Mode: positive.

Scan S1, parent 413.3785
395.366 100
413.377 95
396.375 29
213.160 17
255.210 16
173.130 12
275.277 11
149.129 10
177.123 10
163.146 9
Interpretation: Ion formula C29H49O+; adduct and structure open. Elutes at 5.6 min.

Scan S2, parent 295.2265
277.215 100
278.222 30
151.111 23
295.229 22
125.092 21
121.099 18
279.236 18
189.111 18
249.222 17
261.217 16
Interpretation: Fragments: 277.215 C18H29O2+, 249.222 C17H29O+, 151.111 C10H15O+. Ion formula C18H31O3+; adduct and structure open. Elutes at 3.9 min.

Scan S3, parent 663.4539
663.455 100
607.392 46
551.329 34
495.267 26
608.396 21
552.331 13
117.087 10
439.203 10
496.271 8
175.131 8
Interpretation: Fragments: 607.392 C38H56O4P+, 551.329 C34H48O4P+, 495.267 C30H40O4P+. Tentative: Tris(2,4-di-tert-butylphenyl)phosphate (C42H63O4P, [M+H]+), CC(C)(C)c1ccc(OP(=O)(Oc2ccc(C(C)(C)C)cc2C(C)(C)C)Oc2ccc(C(C)(C)C)cc2C(C)(C)C)c(C(C)(C)C)c1, or a close isomer. Elutes at 6.3 min.

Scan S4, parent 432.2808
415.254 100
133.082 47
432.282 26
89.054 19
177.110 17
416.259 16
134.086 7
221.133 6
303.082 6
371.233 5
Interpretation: Ion formula C18H42NO10+; adduct and structure open. Another ion of the same compound would help confirm this. Elutes at 2.4 min.

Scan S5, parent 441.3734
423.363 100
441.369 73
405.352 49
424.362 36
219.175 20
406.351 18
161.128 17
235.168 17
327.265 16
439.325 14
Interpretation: Peaks explained: 423.363 C30H47O+, 405.352 C30H45+, 327.265 C23H35O+, 235.168 C15H23O2+, 219.175 C15H23O+. Ion C30H49O2+, likely [M+H]+ of C30H48O2; structure open. Elutes at 5.5 min.

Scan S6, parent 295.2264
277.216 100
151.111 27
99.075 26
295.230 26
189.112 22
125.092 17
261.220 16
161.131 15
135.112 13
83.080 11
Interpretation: Ion formula C18H31O3+; adduct and structure open. Elutes at 3.9 min.

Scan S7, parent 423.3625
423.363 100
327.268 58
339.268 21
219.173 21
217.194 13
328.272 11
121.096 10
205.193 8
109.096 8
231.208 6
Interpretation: Peaks explained: 339.268 C24H35O+, 327.268 C23H35O+. Tentative composition C30H47O+. Elutes at 6.0 min.

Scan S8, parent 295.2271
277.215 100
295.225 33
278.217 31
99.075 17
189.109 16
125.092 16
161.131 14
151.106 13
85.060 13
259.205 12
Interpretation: Main product ions: 277.215 C18H29O2+, 259.205 C18H27O+, 161.131 C12H17+. Ion formula C18H31O3+; adduct and structure open. Elutes at 3.4 min.
Chance of each structure for C18H30O3 [M+H]+: 8-(5-hexylfuran-2-yl)octanoic acid, CCCCCCc1ccc(CCCCCCCC(=O)O)o1: 6% | other: 94%

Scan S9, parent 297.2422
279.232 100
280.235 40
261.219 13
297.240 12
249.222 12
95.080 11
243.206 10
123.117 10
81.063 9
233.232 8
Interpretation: Assigned ions: 279.232 C18H31O2+, 261.219 C18H29O+, 249.222 C17H29O+, 123.117 C9H15+. Ion formula C18H33O3+; adduct and structure open. Elutes at 3.8 min.

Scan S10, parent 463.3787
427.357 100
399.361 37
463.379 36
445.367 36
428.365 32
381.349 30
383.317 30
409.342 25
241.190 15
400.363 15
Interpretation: Ion formula C29H51O4+; adduct and structure open. Elutes at 5.8 min.

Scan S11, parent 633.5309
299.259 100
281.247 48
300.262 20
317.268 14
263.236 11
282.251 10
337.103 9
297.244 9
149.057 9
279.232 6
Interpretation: Peaks explained: 317.268 C18H37O4+, 299.259 C18H35O3+, 297.244 C18H33O3+, 281.247 C18H33O2+, 279.232 C18H31O2+, 263.236 C18H31O+. Ion formula C36H73O8+; adduct and structure open. Elutes at 4.2 min.

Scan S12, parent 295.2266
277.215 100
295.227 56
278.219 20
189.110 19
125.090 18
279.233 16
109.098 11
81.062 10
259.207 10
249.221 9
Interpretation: Fragment formulas: 277.215 C18H29O2+, 259.207 C18H27O+, 249.221 C17H29O+. Ion formula C18H31O3+; adduct and structure open. Elutes at 4.0 min.

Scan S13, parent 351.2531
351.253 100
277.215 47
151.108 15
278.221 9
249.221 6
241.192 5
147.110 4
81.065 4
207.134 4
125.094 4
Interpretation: Ion formula C21H35O4+; adduct and structure open. Elutes at 4.3 min.

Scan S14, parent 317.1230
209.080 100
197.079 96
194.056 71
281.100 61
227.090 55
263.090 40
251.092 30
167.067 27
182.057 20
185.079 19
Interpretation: Fragments: 281.100 C14H17O6+, 263.090 C14H15O5+, 251.092 C13H15O5+, 227.090 C11H15O5+, 209.080 C11H13O4+, 197.079 C10H13O4+. Ion C14H21O8+, likely [M+H]+ of C14H20O8; structure open. Elutes at 2.3 min.

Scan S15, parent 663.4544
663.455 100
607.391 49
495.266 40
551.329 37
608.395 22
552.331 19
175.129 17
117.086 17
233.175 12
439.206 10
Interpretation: [M+H]+ of C42H63O4P. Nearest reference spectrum Tris(2,4-di-tert-butylphenyl)phosphate, CC(C)(C)c1ccc(OP(=O)(Oc2ccc(C(C)(C)C)cc2C(C)(C)C)Oc2ccc(C(C)(C)C)cc2C(C)(C)C)c(C(C)(C)C)c1; the fit is partial, so an isomer is as likely. Elutes at 6.3 min.

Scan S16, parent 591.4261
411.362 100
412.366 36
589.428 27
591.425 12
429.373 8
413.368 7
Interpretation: Ion C35H59O7+, likely [M+H]+ of C35H58O7; structure open. Elutes at 5.3 min.
Chance of each structure for C35H58O7 [M+H]+: CCC(CCC(C)C1CCC2C3C(=O)C=C4CC(OC5OC(CO)C(O)C(O)C5O)CCC4(C)C3CCC12C)C(C)C: 47% | other: 53%

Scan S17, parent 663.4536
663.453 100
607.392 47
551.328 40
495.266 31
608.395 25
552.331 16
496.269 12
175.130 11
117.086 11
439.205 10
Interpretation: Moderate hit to Tris(2,4-di-tert-butylphenyl)phosphate, c1(C(C)(C)C)ccc(OP(=O)(Oc2ccc(C(C)(C)C)cc2C(C)(C)C)Oc2ccc(C(C)(C)C)cc2C(C)(C)C)c(C(C)(C)C)c1; C42H63O4P as [M+H]+. The formula is firmer than the structure. Elutes at 6.3 min.

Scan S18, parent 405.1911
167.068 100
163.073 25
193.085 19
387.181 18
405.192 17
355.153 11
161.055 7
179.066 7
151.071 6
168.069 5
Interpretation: Ion formula C22H29O7+; adduct and structure open. Elutes at 2.7 min.

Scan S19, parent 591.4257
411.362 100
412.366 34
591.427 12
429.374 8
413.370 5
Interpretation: Ion C35H59O7+, likely [M+H]+ of C35H58O7; structure open. Elutes at 5.2 min.
Chance of each structure for C35H58O7 [M+H]+: CCC(CCC(C)C1CCC2C3C(=O)C=C4CC(OC5OC(CO)C(O)C(O)C5O)CCC4(C)C3CCC12C)C(C)C: 47% | other: 53%

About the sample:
Source: Homo sapiens
Acquired on: maXis
Material: skin
Clinical group: healthy
Project: DrugMetabolism
